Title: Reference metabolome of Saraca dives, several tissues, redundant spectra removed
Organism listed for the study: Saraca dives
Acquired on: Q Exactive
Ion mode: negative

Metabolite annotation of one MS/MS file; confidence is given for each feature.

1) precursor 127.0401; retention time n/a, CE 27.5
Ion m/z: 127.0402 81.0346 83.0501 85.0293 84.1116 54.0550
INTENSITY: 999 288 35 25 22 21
annotation: [C6H7O3- (precursor)] [C5H5O-] [C5H7O-] [C4H5O2-] - -
Result: Ion formula C6H7O3-; adduct and structure open. Estimated probability 1.00.

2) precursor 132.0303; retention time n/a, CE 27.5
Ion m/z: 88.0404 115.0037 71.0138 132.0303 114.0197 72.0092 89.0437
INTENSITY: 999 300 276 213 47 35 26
annotation: [C3H6NO2-] [C4H3O4-] [C3H3O2-] [C4H6NO4- (precursor)] [C4H4NO3-] - -
Result: C4H7NO4, seen as [M-H]-; assigned to Aspartic acid, NC(CC(=O)O)C(=O)O. Likely class: Carboxylic acids and derivatives. Estimated probability 0.97.
Candidates for C4H7NO4 [M-H]-, with the chance of each: Aspartic acid, NC(CC(=O)O)C(=O)O: 0.97 | other: 0.03

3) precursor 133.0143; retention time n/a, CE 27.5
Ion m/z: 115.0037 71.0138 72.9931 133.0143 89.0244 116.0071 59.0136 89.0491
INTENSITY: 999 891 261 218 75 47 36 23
annotation: [C4H3O4-] [C3H3O2-] [C2HO3-] [C4H5O5- (precursor)] [C3H5O3-] - - -
Result: Ion formula C4H5O5-; adduct and structure open. Likely class: Hydroxy acids and derivatives. Estimated probability 1.00.

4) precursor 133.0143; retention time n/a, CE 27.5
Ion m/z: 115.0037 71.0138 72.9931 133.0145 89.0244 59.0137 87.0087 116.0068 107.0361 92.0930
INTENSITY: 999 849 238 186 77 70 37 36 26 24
annotation: [C4H3O4-] [C3H3O2-] [C2HO3-] [C4H5O5- (precursor)] [C3H5O3-] [C2H3O2-] - - - -
Result: Ion formula C4H5O5-; adduct and structure open. Likely class: Hydroxy acids and derivatives. Estimated probability 1.00.

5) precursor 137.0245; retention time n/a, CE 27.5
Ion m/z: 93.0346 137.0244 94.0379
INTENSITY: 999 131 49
annotation: [C6H5O-] [C7H5O3- (precursor)] -
Result: Likely formula C7H6O3 ([M-H]-, ion C7H5O3-). Estimated probability 0.99.
Candidates for C7H6O3 [M-H]-, with the chance of each: Salicylic acid, O=C(O)c1ccccc1O: 0.43 | 4-oxocyclohexa-2,5-diene-1-carboxylic acid, O=C1C=CC(C(=O)O)C=C1: 0.12 | O=C(O)C1=CC(=CO)C=C1: 0.08 | 3-hydroxybenzoic acid, O=C(O)c1cccc(O)c1: 0.07 | other: 0.30
